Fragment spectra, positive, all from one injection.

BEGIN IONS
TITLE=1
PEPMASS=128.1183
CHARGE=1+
59.0611 27 C2H7N2+
68.0501 13 C4H6N+
70.0657 44 C4H8N+
81.0452 8
84.0812 9 C5H10N+
85.0765 21 C4H9N2+
109.0763 8
111.0919 100 C6H11N2+
126.1026 25
128.1181 15 C6H14N3+ (precursor)
END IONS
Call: Ion formula C6H14N3+; adduct and structure open. (p = 0.99). Retention 3.6 min.

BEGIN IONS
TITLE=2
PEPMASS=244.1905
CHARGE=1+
55.0551 32 C4H7+
69.0705 23 C5H9+
81.0705 32 C6H9+
110.0718 23
134.0717 26 C9H10O+•
161.0822 65
163.0976 28
184.8890 37
202.1084 52
226.1801 100 C13H24NO2+
END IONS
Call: Ion formula C13H26NO3+; adduct and structure open. (p = 0.99). Retention 3.7 min.

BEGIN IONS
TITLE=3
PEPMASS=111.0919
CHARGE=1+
68.0495 17 C4H6N+
69.0447 22 C3H5N2+
70.0657 38 C4H8N+
71.0610 7 C3H7N2+
83.0609 31 C4H7N2+
87.0045 13
88.0047 26
89.0025 9
95.0607 8 C5H7N2+
111.0919 100 C6H11N2+ (precursor)
END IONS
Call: Ion formula C6H11N2+; adduct and structure open. (p = 1.00). Retention 3.7 min.

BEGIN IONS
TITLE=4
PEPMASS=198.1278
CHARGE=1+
70.0658 9 C4H8N+
74.0970 49
91.0546 100 C7H7+
100.0761 16
110.0715 14
112.0873 8
113.0823 13
137.0822 9
151.0978 7
198.1277 13 C14H16N+ (precursor)
END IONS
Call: Ion formula C14H16N+; adduct and structure open. (p = 1.00). Retention 3.7 min.

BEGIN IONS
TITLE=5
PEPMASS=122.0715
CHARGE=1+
54.0346 9 C3H4N+
56.0502 4 C3H6N+
80.0499 5 C5H6N+
81.0452 33 C4H5N2+
82.0531 19
83.0609 23 C4H7N2+
95.0608 10 C5H7N2+
107.0607 11
120.0557 6
122.0714 100 C6H8N3+ (precursor)
END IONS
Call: Ion formula C6H8N3+; adduct and structure open. (p = 0.99). Retention 3.7 min.

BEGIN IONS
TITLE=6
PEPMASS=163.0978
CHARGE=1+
54.0346 39 C3H4N+
81.0452 45 C4H5N2+
82.0530 33
83.0608 26 C4H7N2+
95.0607 20 C5H7N2+
120.0558 18 C6H6N3+
122.0714 71 C6H8N3+
123.0790 27 C6H9N3+•
136.0869 23 C7H10N3+
163.0977 100 C8H11N4+ (precursor)
END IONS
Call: Ion formula C8H11N4+; adduct and structure open. (p = 1.00). Retention 3.7 min.

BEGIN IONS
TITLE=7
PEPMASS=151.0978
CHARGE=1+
68.0501 30 C4H6N+
88.0046 68
109.0763 41 C6H9N2+
110.0715 83 C5H8N3+
111.0204 67
111.0794 100
112.0875 33 C5H10N3+
115.9642 23
149.0819 30
151.0974 88 C7H11N4+ (precursor)
END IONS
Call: Ion formula C7H11N4+; adduct and structure open. (p = 0.91). Retention 3.8 min.

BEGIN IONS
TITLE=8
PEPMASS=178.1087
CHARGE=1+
58.0658 19 C3H8N+
68.0501 21 C4H6N+
91.0546 27
95.0607 50 C5H7N2+
97.0764 18 C5H9N2+
110.0715 33 C5H8N3+
119.0492 37
136.0869 56 C7H10N3+
137.0822 100 C6H9N4+
178.1083 28 C8H12N5+ (precursor)
END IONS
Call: Ion formula C8H12N5+; adduct and structure open. (p = 1.00). Retention 3.8 min.

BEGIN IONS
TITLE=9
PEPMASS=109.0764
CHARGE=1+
68.0501 64 C4H6N+
69.0453 100 C3H5N2+
70.0658 31 C4H8N+
77.9992 19
82.0656 10 C5H8N+
83.0609 26 C4H7N2+
87.0044 30
88.0046 28
93.0453 17 C5H5N2+
109.0763 87 C6H9N2+ (precursor)
END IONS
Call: Ion formula C6H9N2+; adduct and structure open. (p = 0.90). Retention 3.8 min.

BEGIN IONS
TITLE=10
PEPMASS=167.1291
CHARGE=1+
59.0611 16 C2H7N2+
83.0608 35 C4H7N2+
109.0763 22 C6H9N2+
111.0918 18 C6H11N2+
124.0870 100 C6H10N3+
125.0822 48 C5H9N4+
148.0868 19
150.1024 15 C8H12N3+
165.1134 26
167.1291 23 C8H15N4+ (precursor)
END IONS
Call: Ion formula C8H15N4+; adduct and structure open. (p = 0.96). Retention 3.8 min.

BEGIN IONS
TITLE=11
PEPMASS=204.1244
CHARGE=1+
68.0501 26 C4H6N+
95.0607 31 C5H7N2+
113.9639 48
122.0713 62 C6H8N3+
135.0663 28 C6H7N4+
136.0869 28 C7H10N3+
161.0822 58 C8H9N4+
162.9068 30
163.0976 67 C8H11N4+
204.1246 100 C10H14N5+ (precursor)
END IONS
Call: Ion formula C10H14N5+; adduct and structure open. (p = 0.92). Retention 3.8 min.

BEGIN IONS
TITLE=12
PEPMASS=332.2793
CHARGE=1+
57.0706 32 C4H9+
58.0658 29
91.0545 100 C7H7+
95.0860 60 C7H11+
109.1016 27 C8H13+
135.1168 81 C10H15+
153.1273 29 C10H17O+
191.1795 40
291.8656 28
314.0848 75
END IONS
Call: Ion formula C18H38NO4+; adduct and structure open. (p = 0.91). Retention 3.9 min.

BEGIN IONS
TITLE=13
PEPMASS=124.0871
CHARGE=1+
56.0502 2 C3H6N+
68.0501 3 C4H6N+
80.0500 2 C5H6N+
81.0454 4 C4H5N2+
82.0530 2
82.0657 2 C5H8N+
83.0609 11 C4H7N2+
107.0605 4 C6H7N2+
122.0714 4
124.0871 100 C6H10N3+ (precursor)
END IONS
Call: Ion formula C6H10N3+; adduct and structure open. (p = 1.00). Retention 3.9 min.

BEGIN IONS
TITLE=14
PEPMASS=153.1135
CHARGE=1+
70.0657 39 C4H8N+
88.0047 38
95.0607 29 C5H7N2+
110.0716 70 C5H8N3+
111.0205 29
111.0797 51
111.0918 49 C6H11N2+
112.0873 100 C5H10N3+
151.0976 31
153.1133 94 C7H13N4+ (precursor)
END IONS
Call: Ion formula C7H13N4+; adduct and structure open. (p = 1.00). Retention 3.9 min.

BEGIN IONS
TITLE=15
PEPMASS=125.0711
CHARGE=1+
56.0503 18 C3H6N+
59.0611 40 C2H7N2+
68.0501 38 C4H6N+
81.0452 33 C4H5N2+
83.0609 100 C4H7N2+
85.0766 24
97.0763 18 C5H9N2+
107.0607 33 C6H7N2+
109.0761 22
125.0713 30 C6H9N2O+ (precursor)
END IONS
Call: Ion formula C6H9N2O+; adduct and structure open. (p = 0.99). Retention 4.0 min.

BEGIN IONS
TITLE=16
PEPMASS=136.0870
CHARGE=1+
56.0502 17 C3H6N+
68.0501 18 C4H6N+
93.0452 11 C5H5N2+
95.0608 35 C5H7N2+
96.0560 16 C4H6N3+
96.0687 22
109.0763 38 C6H9N2+
110.0716 16 C5H8N3+
134.0712 14
136.0869 100 C7H10N3+ (precursor)
END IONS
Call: Ion formula C7H10N3+; adduct and structure open. (p = 1.00). Retention 4.0 min.

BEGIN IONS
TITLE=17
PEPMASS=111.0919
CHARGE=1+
54.0346 7 C3H4N+
68.0501 16 C4H6N+
69.0453 20 C3H5N2+
70.0657 39 C4H8N+
71.0610 7 C3H7N2+
83.0609 36 C4H7N2+
88.0046 12
95.0608 7 C5H7N2+
109.0763 8
111.0919 100 C6H11N2+ (precursor)
END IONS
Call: Ion formula C6H11N2+; adduct and structure open. (p = 0.95). Retention 4.1 min.

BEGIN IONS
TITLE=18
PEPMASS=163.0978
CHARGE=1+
54.0346 43 C3H4N+
81.0452 47 C4H5N2+
82.0530 31
83.0608 22 C4H7N2+
95.0608 19 C5H7N2+
121.0635 17 C6H7N3+•
122.0715 73 C6H8N3+
123.0795 26 C6H9N3+•
136.0869 23 C7H10N3+
163.0977 100 C8H11N4+ (precursor)
END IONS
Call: Ion formula C8H11N4+; adduct and structure open. (p = 1.00). Retention 4.1 min.

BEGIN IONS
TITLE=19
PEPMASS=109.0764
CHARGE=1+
68.0501 61 C4H6N+
69.0453 100 C3H5N2+
70.0657 38 C4H8N+
77.9994 9
82.0656 10 C5H8N+
83.0608 26 C4H7N2+
87.0045 14
88.0046 21
93.0451 21 C5H5N2+
109.0763 92 C6H9N2+ (precursor)
END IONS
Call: Ion formula C6H9N2+; adduct and structure open. (p = 0.90). Retention 4.2 min.

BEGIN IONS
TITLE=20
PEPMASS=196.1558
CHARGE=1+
70.0658 31 C4H8N+
89.0601 30
91.0546 100
110.0716 45 C5H8N3+
111.0919 35 C6H11N2+
112.0873 43 C5H10N3+
113.0823 28 C4H9N4+
135.0442 34
151.0976 34 C7H11N4+
194.1175 32
END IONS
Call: Ion formula C9H18N5+; adduct and structure open. Another ion of the same compound would help confirm this. (p = 0.94). Retention 4.2 min.

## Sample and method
Species: Mus musculus
Mass spectrometer: Q Exactive
Run type: standard
Method: C8 column, positive mode, Q Exactive
Data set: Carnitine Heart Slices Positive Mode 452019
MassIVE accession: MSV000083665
